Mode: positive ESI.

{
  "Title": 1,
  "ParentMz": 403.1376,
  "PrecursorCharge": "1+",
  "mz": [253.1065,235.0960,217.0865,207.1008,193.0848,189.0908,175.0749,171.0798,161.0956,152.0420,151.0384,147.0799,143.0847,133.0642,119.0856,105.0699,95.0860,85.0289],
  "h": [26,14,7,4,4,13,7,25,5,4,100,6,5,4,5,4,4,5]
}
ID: C21H23O8+; most likely C21H22O8 as [M+H]+. No structure assigned. It comes off at 500 s.
Peak assignments: 253.1065 C13H17O5+ (C8H6O3 lost); 235.0960 C13H15O4+ (C8H8O4 lost); 217.0865 C13H13O3+ (C8H10O5 lost); 207.1008 C12H15O3+ (C9H8O5 lost); 189.0908 C12H13O2+; 175.0749 C11H11O2+; 171.0798 C12H11O+; 161.0956 C11H13O+; 151.0384 C8H7O3+; 147.0799 C10H11O+; 143.0847 C11H11+; 119.0856 C9H11+; 85.0289 C4H5O2+

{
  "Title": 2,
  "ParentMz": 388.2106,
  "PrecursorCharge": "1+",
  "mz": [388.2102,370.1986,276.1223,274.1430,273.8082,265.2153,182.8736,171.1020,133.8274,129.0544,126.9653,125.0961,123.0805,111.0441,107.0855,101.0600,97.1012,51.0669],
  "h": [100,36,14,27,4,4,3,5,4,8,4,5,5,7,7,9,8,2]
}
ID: Tentative composition C22H30NO5+. It comes off at 503 s.
Peak assignments: 388.2102 C22H30NO5+ precursor; 370.1986 C22H28NO4+ (H2O lost); 276.1223 C15H18NO4+ (C7H12O lost); 274.1430 C16H20NO3+ (C6H10O2 lost); 171.1020 C9H15O3+; 129.0544 C6H9O3+; 125.0961 C8H13O+; 123.0805 C8H11O+; 111.0441 C6H7O2+; 107.0855 C8H11+; 101.0600 C5H9O2+; 97.1012 C7H13+

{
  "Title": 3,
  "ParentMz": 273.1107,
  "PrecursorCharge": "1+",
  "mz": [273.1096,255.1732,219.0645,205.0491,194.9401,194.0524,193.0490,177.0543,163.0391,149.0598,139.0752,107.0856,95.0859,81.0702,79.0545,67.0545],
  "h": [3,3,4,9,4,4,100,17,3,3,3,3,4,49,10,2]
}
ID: Composition C16H17O4+; not identified further. It comes off at 508 s.
Peak assignments: 273.1096 C16H17O4+ precursor; 219.0645 C12H11O4+ (C4H6 lost); 205.0491 C11H9O4+ (C5H8 lost); 193.0490 C10H9O4+ (C6H8 lost); 177.0543 C10H9O3+ (C6H8O lost); 95.0859 C7H11+ (C9H6O4 lost); 81.0702 C6H9+ (C10H8O4 lost); 79.0545 C6H7+ (C10H10O4 lost)

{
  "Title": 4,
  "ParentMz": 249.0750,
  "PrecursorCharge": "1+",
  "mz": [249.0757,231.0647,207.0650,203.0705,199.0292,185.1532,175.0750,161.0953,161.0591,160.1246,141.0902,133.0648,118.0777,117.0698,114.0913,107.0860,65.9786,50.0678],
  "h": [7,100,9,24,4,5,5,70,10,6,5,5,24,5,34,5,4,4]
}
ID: C13H13O5+; most likely C13H12O5 as [M+H]+. No structure assigned. It comes off at 508 s.
Peak assignments: 249.0757 C13H13O5+ precursor; 231.0647 C13H11O4+ (H2O lost); 207.0650 C11H11O4+ (C2H2O lost); 203.0705 C12H11O3+ (CH2O2 lost); 175.0750 C11H11O2+ (C2H2O3 lost); 161.0953 C11H13O+ (C2O4 lost); 161.0591 C10H9O2+ (C3H4O3 lost); 133.0648 C9H9O+ (C4H4O4 lost); 118.0777 C9H10+•; 117.0698 C9H9+ (C4H4O5 lost)

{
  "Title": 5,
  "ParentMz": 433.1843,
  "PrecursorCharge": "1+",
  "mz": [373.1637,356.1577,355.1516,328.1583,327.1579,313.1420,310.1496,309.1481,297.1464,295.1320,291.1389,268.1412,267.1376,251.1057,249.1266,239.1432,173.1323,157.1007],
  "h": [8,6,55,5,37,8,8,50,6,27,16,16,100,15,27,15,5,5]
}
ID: C23H29O8+; most likely C23H28O8 as [M+H]+. No structure assigned. It comes off at 509 s.
Candidates for C23H28O8 [M+H]+, with the chance of each: Salvinorin A, COC(=O)C1CC(OC(C)=O)C(=O)C2C1(C)CCC1C(=O)OC(c3ccoc3)CC12C: 0.48; COC(=O)C1c2ccoc2CC2C1C(OC(C)=O)C1OC3CC(C)(C)C1(O3)C2(C)C=O: 0.05; other: 0.47
Peak assignments: 373.1637 C21H25O6+ (C2H4O2 lost); 355.1516 C21H23O5+ (C2H6O3 lost); 327.1579 C20H23O4+ (C3H6O4 lost); 313.1420 C19H21O4+ (C4H8O4 lost); 309.1481 C20H21O3+ (C3H8O5 lost); 297.1464 C19H21O3+ (C4H8O5 lost); 295.1320 C19H19O3+ (C4H10O5 lost); 291.1389 C20H19O2+ (C3H10O6 lost); 267.1376 C18H19O2+ (C5H10O6 lost); 251.1057 C17H15O2+ (C6H14O6 lost); 249.1266 C18H17O+ (C5H12O7 lost); 239.1432 C17H19O+ (C6H10O7 lost); 173.1323 C13H17+; 157.1007 C12H13+

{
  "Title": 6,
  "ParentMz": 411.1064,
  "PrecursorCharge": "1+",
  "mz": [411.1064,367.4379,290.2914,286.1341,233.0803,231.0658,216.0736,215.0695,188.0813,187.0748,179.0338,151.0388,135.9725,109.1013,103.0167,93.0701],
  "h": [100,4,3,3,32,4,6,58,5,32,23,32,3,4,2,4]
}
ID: Composition C22H19O8+; not identified further. It comes off at 510 s.
Peak assignments: 411.1064 C22H19O8+ precursor; 233.0803 C13H13O4+ (C9H6O4 lost); 231.0658 C13H11O4+ (C9H8O4 lost); 215.0695 C13H11O3+ (C9H8O5 lost); 187.0748 C12H11O2+; 179.0338 C9H7O4+; 151.0388 C8H7O3+; 93.0701 C7H9+

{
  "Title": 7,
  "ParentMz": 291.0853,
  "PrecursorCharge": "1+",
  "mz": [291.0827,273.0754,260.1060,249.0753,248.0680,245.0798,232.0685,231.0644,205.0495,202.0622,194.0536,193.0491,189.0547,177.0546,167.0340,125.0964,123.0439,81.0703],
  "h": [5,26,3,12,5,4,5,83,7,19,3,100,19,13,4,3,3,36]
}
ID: C15H15O6+; most likely C15H14O6 as [M+H]+. No structure assigned. It comes off at 511 s.
Peak assignments: 291.0827 C15H15O6+ precursor; 273.0754 C15H13O5+ (H2O lost); 249.0753 C13H13O5+ (C2H2O lost); 231.0644 C13H11O4+ (C2H4O2 lost); 205.0495 C11H9O4+ (C4H6O2 lost); 202.0622 C12H10O3+•; 193.0491 C10H9O4+ (C5H6O2 lost); 189.0547 C11H9O3+ (C4H6O3 lost); 177.0546 C10H9O3+ (C5H6O3 lost); 81.0703 C6H9+

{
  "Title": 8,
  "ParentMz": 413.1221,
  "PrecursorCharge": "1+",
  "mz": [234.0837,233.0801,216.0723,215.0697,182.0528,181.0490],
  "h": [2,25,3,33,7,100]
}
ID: C22H21O8+; most likely C22H20O8 as [M+H]+. No structure assigned. It comes off at 516 s.
Candidates for C22H20O8 [M+H]+, with the chance of each: 4'-hydroxy-3'-methoxy-(S)-mitorubrin, CC=CC1=CC2=CC(=O)C(C)(OC(=O)c3c(C)cc(O)c(O)c3OC)C(=O)C2=CO1: 0.30; 6'-hydroxy-3'-methoxy-mitorubrin, CC=CC1=CC2=CC(=O)C(C)(OC(=O)c3c(OC)cc(O)c(O)c3C)C(=O)C2=CO1: 0.05; other: 0.65
Peak assignments: 233.0801 C13H13O4+ (C9H8O4 lost); 215.0697 C13H11O3+ (C9H10O5 lost); 181.0490 C9H9O4+

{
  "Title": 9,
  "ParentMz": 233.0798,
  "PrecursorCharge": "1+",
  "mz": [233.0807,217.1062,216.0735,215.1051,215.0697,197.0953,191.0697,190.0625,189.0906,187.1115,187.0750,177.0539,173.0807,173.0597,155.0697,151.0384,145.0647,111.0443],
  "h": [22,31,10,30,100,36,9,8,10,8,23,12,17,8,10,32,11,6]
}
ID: Composition C13H13O4+; not identified further. Possibly formed in the source. It comes off at 517 s.
Peak assignments: 233.0807 C13H13O4+ precursor; 215.0697 C13H11O3+ (H2O lost); 191.0697 C11H11O3+ (C2H2O lost); 189.0906 C12H13O2+ (CO2 lost); 187.0750 C12H11O2+ (CH2O2 lost); 177.0539 C10H9O3+ (C3H4O lost); 173.0597 C11H9O2+ (C2H4O2 lost); 151.0384 C8H7O3+ (C5H6O lost); 145.0647 C10H9O+ (C3H4O3 lost); 111.0443 C6H7O2+ (C7H6O2 lost)

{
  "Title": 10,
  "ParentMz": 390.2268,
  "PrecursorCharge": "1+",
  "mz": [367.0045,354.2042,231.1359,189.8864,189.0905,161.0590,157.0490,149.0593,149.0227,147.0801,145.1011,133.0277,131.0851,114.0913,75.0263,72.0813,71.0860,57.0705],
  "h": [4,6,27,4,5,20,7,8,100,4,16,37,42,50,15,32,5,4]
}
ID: Composition C22H32NO5+; not identified further. It comes off at 518 s.
Peak assignments: 354.2042 C22H28NO3+ (2 H2O lost); 189.0905 C12H13O2+; 161.0590 C10H9O2+; 157.0490 C7H9O4+; 149.0593 C9H9O2+; 149.0227 C8H5O3+; 145.1011 C11H13+; 133.0277 C8H5O2+; 131.0851 C10H11+; 114.0913 C6H12NO+; 72.0813 C4H10N+; 71.0860 C5H11+; 57.0705 C4H9+

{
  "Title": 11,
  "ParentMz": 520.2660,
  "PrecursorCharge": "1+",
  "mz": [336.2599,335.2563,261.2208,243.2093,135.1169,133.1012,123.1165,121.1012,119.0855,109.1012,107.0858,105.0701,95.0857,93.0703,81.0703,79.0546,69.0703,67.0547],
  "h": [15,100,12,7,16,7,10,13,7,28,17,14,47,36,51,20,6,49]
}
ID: Composition C24H43NO9P+; not identified further. Likely class: Glycerophospholipids. It comes off at 519 s.
Peak assignments: 335.2563 C21H35O3+ (C3H8NO6P lost); 261.2208 C18H29O+; 243.2093 C18H27+; 135.1169 C10H15+; 133.1012 C10H13+; 123.1165 C9H15+; 121.1012 C9H13+; 119.0855 C9H11+; 109.1012 C8H13+; 107.0858 C8H11+; 105.0701 C8H9+; 95.0857 C7H11+; 93.0703 C7H9+; 81.0703 C6H9+; 79.0546 C6H7+; 69.0703 C5H9+; 67.0547 C5H7+

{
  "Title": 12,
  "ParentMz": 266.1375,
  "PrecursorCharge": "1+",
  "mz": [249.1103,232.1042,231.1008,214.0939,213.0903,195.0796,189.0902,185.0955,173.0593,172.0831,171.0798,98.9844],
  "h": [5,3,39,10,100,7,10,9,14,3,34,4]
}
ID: C14H20NO4+; most likely C14H16O4 as [M+NH4]+. No structure assigned. Likely class: Benzopyrans. It comes off at 526 s.
Candidates for C14H16O4 [M+NH4]+, with the chance of each: 8-hydroxy-3-(4-oxopentyl)-3,4-dihydroisochromen-1-one, CC(=O)CCCC1Cc2cccc(O)c2C(=O)O1: 0.19; other: 0.81
Peak assignments: 249.1103 C14H17O4+ (NH3 lost); 231.1008 C14H15O3+ (H2O + NH3 lost); 213.0903 C14H13O2+ (2 H2O + NH3 lost); 195.0796 C14H11O+ (H9NO3 lost); 189.0902 C12H13O2+ (C2H7NO2 lost); 185.0955 C13H13O+ (CH7NO3 lost); 173.0593 C11H9O2+ (C3H11NO2 lost); 171.0798 C12H11O+ (C2H9NO3 lost)

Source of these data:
Listed for the study as a whole: Bacteria, Fungi
MS platform: Q Exactive Plus
Study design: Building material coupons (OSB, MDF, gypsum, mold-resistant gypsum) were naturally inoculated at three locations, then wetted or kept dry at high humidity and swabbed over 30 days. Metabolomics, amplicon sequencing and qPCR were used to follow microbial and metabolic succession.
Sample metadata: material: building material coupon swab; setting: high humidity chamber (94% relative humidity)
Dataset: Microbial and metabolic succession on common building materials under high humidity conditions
Keywords: metabolomics, built environment
Repository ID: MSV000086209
